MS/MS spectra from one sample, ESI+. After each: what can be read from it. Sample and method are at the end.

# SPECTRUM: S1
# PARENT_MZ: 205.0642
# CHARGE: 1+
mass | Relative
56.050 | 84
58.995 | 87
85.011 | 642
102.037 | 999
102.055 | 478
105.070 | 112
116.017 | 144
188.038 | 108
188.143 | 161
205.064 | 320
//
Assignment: Likely formula C7H12N2O3S ([M+H]+, ion C7H13N2O3S+). Class: Carboxylic acids and derivatives. Eluted at 65 s.
Annotated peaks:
56.050: C3H6N+
58.995: C2H3S+
85.011: C4H5S+
102.037: C4H8NS+
102.055: C4H8NO2+
116.017: C4H6NOS+
188.038: C7H10NO3S+
205.064: C7H13N2O3S+ (precursor)
Candidates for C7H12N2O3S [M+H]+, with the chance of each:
2-[(2-methyl-1,3-thiazolidine-4-carbonyl)amino]acetic acid, CC1NC(C(=O)NCC(=O)O)CS1, p=0.24
C=CSCC(N)C(=O)NCC(=O)O (in silico), p=0.04
not listed, p=0.72

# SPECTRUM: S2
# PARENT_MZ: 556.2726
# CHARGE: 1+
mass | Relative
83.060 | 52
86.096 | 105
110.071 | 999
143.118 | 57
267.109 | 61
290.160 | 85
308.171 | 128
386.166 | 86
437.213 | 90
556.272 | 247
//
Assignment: Likely formula C23H37N7O9 ([M+H]+, ion C23H38N7O9+). Eluted at 65 s.
Annotated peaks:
83.060: C4H7N2+
86.096: C5H12N+
110.071: C5H8N3+
143.118: C7H15N2O+
267.109: C11H15N4O4+
437.213: C19H29N6O6+
556.272: C23H38N7O9+ (precursor)

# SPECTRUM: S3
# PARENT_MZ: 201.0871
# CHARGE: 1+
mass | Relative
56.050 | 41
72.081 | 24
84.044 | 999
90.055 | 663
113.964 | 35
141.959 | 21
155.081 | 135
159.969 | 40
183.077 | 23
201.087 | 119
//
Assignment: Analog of Pyroglutamylglycine (O=C(O)CNC(=O)C1CCC(=O)N1); mass difference +14.0157, +CH2. Formula C8H12N2O4, [M+H]+. The formula is firmer than the structure. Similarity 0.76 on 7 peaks. Eluted at 66 s.
Annotated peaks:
56.050: C3H6N+
84.044: C4H6NO+
90.055: C3H8NO2+
155.081: C7H11N2O2+
183.077: C8H11N2O3+
201.087: C8H13N2O4+ (precursor)

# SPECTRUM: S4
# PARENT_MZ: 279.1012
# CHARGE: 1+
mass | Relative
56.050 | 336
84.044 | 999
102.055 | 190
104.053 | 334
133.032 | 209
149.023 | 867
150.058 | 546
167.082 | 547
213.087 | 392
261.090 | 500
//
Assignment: Ion formula C10H19N2O5S+; adduct and structure open. Eluted at 67 s.
Annotated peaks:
56.050: C3H6N+
84.044: C4H6NO+
102.055: C4H8NO2+
104.053: C4H10NS+
133.032: C5H9O2S+
149.023: C8H5O3+
150.058: C5H12NO2S+
167.082: C8H11N2O2+
213.087: C9H13N2O4+
261.090: C10H17N2O4S+

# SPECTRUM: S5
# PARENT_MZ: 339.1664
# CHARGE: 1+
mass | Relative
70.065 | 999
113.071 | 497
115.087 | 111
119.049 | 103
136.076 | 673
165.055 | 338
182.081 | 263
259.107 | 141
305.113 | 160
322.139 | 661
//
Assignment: Likely formula C15H22N4O5 ([M+H]+, ion C15H23N4O5+). Eluted at 69 s.
Annotated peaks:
70.065: C4H8N+
113.071: C5H9N2O+
115.087: C5H11N2O+
119.049: C8H7O+
136.076: C8H10NO+
165.055: C9H9O3+
182.081: C9H12NO3+
259.107: C14H15N2O3+
322.139: C15H20N3O5+
Candidates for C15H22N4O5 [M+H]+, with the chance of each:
NC(=O)NCCCC(N)C(=O)NC(Cc1ccc(O)cc1)C(=O)O (in silico), p=0.21
not listed, p=0.79

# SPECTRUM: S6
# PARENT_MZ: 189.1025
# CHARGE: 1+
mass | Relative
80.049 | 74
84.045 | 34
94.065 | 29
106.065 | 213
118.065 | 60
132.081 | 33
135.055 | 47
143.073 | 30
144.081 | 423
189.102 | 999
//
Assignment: Ion formula C11H13N2O+; adduct and structure open. Eluted at 85 s.
Annotated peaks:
80.049: C5H6N+
84.045: C4H6NO+
94.065: C6H8N+
106.065: C7H8N+
118.065: C8H8N+
132.081: C9H10N+
135.055: C7H7N2O+
144.081: C10H10N+
189.102: C11H13N2O+ (precursor)
Candidates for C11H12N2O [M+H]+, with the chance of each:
N'-Formylanatabine, O=CN1CC=CCC1c1cccnc1, p=0.20
not listed, p=0.80

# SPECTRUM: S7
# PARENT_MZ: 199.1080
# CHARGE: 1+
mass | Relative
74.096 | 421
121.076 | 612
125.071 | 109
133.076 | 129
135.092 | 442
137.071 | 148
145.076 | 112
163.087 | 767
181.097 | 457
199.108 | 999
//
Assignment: Likely formula C9H14N2O3 ([M+H]+, ion C9H15N2O3+). Eluted at 87 s.
Annotated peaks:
74.096: C4H12N+
121.076: C7H9N2+
125.071: C6H9N2O+
133.076: C8H9N2+
135.092: C8H11N2+
137.071: C7H9N2O+
145.076: C9H9N2+
163.087: C9H11N2O+
181.097: C9H13N2O2+
199.108: C9H15N2O3+ (precursor)
Candidates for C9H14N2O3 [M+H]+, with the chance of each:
2-Methyl-3-(2',3',4'-trihydroxybutyl)pyrazine, Cc1nccnc1CC(O)C(O)CO, p=0.26
4-(6-methylpyrazin-2-yl)butane-1,2,3-triol, Cc1cncc(CC(O)C(O)CO)n1, p=0.22
not listed, p=0.52

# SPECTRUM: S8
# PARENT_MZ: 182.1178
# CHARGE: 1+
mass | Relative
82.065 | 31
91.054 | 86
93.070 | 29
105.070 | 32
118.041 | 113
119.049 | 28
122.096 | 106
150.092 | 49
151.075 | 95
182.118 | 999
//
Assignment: Formula C10H15NO2, ion [M+H]+. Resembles Methylecgonidine (COC(=O)C1=CCC2CCC1N2C) but not peak for peak; possibly an isomer. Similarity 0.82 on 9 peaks. Eluted at 91 s.
Annotated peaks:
91.054: C7H7+
105.070: C8H9+
118.041: C8H6O+•
119.049: C8H7O+
122.096: C8H12N+
150.092: C9H12NO+
151.075: C9H11O2+
182.118: C10H16NO2+ (precursor)

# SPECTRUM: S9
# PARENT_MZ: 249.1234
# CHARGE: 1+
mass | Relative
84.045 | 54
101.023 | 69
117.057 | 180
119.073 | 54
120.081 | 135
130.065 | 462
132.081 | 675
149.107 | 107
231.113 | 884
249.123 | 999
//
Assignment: Likely formula C13H16N2O3 ([M+H]+, ion C13H17N2O3+). Eluted at 92 s.
Annotated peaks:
84.045: C4H6NO+
101.023: C4H5O3+
117.057: C8H7N+•
120.081: C8H10N+
130.065: C9H8N+
132.081: C9H10N+
149.107: C9H13N2+
231.113: C13H15N2O2+
249.123: C13H17N2O3+ (precursor)
Candidates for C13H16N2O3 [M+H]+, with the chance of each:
4-oxo-4-(2-pyridin-3-ylpyrrolidin-1-yl)butanoic acid, O=C(O)CCC(=O)N1CCCC1c1cccnc1 (in silico), p=0.18
not listed, p=0.82

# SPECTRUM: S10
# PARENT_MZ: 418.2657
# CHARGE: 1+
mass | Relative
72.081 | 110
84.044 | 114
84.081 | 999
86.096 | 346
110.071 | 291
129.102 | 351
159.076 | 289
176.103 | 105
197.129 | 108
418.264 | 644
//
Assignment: Likely formula C18H35N5O6 ([M+H]+, ion C18H36N5O6+). Eluted at 94 s.
Annotated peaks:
72.081: C4H10N+
84.044: C4H6NO+
84.081: C5H10N+
86.096: C5H12N+
110.071: C5H8N3+
129.102: C6H13N2O+
159.076: C6H11N2O3+
176.103: C6H14N3O3+
197.129: C10H17N2O2+
418.264: C18H36N5O6+ (precursor)
Candidates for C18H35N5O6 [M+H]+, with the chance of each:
CC(C)CC(NC(=O)C(NC(=O)CNC(=O)C(N)CCCCN)C(C)O)C(=O)O (in silico), p=0.07
CCC(C)C(NC(=O)C(NC(=O)CNC(=O)C(N)CCCCN)C(C)O)C(=O)O (in silico), p=0.03
not listed, p=0.90

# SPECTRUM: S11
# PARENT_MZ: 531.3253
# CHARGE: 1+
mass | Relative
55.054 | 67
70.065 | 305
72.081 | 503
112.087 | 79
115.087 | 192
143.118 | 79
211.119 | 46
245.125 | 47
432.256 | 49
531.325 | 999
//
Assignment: Likely formula C22H42N8O7 ([M+H]+, ion C22H43N8O7+). Class: Carboxylic acids and derivatives. Eluted at 99 s.
Annotated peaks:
55.054: C4H7+
70.065: C4H8N+
72.081: C4H10N+
112.087: C5H10N3+
115.087: C5H11N2O+
143.118: C7H15N2O+
211.119: C9H15N4O2+
245.125: C9H17N4O4+
432.256: C17H34N7O6+
531.325: C22H43N8O7+ (precursor)
Candidates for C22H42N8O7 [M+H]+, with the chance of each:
CC(NC(=O)C(N)C(C)C)C(=O)NC(CCCNC(=N)N)C(=O)NC(CO)C(=O)NC(C(=O)O)C(C)C (in silico), p=0.16
not listed, p=0.84

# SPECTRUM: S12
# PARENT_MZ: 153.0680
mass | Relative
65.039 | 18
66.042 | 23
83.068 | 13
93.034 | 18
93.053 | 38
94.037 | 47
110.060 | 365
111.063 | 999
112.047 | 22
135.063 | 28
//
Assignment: Unknown. Eluted at 115 s.

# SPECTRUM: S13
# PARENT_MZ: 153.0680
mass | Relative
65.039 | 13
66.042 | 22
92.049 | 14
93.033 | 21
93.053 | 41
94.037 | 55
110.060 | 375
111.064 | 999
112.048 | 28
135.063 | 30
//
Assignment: Not annotated. Eluted at 119 s.

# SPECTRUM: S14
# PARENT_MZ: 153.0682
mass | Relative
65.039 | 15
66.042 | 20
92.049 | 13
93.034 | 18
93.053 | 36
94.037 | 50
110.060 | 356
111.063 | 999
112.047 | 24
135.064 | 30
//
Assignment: No confident match or formula. Eluted at 127 s.

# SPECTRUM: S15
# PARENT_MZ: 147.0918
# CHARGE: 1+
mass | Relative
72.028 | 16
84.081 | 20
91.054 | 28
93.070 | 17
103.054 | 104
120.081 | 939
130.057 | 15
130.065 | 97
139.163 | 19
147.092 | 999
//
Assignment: Ion formula C9H11N2+; adduct and structure open. Eluted at 129 s.
Annotated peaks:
103.054: C8H7+
120.081: C8H10N+
130.065: C9H8N+
147.092: C9H11N2+ (precursor)
Candidates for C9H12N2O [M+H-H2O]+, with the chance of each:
NC(=O)C(N)Cc1ccccc1, p=0.10
not listed, p=0.90

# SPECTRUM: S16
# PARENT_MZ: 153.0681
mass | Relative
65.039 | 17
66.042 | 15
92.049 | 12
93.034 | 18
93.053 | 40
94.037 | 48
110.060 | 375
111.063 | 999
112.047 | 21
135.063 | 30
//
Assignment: No annotation. Eluted at 130 s.

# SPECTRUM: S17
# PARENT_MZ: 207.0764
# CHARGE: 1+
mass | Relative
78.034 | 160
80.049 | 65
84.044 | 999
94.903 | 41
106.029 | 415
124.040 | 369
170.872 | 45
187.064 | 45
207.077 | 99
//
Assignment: Likely formula C10H10N2O3 ([M+H]+, ion C10H11N2O3+). Class: Pyridines and derivatives. Eluted at 134 s.
Annotated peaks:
78.034: C5H4N+
80.049: C5H6N+
84.044: C4H6NO+
106.029: C6H4NO+
124.040: C6H6NO2+
207.077: C10H11N2O3+ (precursor)

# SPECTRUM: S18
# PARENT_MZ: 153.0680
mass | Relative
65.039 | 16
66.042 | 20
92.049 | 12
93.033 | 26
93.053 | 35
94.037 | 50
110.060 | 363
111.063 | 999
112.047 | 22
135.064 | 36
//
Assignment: No annotation. Eluted at 134 s.

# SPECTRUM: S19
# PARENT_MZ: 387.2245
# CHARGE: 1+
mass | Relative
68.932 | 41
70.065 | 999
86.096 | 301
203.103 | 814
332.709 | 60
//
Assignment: Likely formula C17H30N4O6 ([M+H]+, ion C17H31N4O6+). Eluted at 162 s.
Annotated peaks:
70.065: C4H8N+
86.096: C5H12N+
203.103: C8H15N2O4+

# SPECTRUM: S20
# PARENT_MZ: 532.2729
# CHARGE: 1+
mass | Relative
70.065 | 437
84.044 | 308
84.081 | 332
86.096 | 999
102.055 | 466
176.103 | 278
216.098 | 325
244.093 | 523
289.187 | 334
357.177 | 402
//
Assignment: Likely formula C21H37N7O9 ([M+H]+, ion C21H38N7O9+). Eluted at 163 s.
Annotated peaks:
70.065: C4H8N+
84.044: C4H6NO+
84.081: C5H10N+
86.096: C5H12N+
102.055: C4H8NO2+
176.103: C6H14N3O3+
244.093: C9H14N3O5+
289.187: C12H25N4O4+
357.177: C15H25N4O6+

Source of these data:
Organism: Homo sapiens
Acquired on: Q Exactive
Sample: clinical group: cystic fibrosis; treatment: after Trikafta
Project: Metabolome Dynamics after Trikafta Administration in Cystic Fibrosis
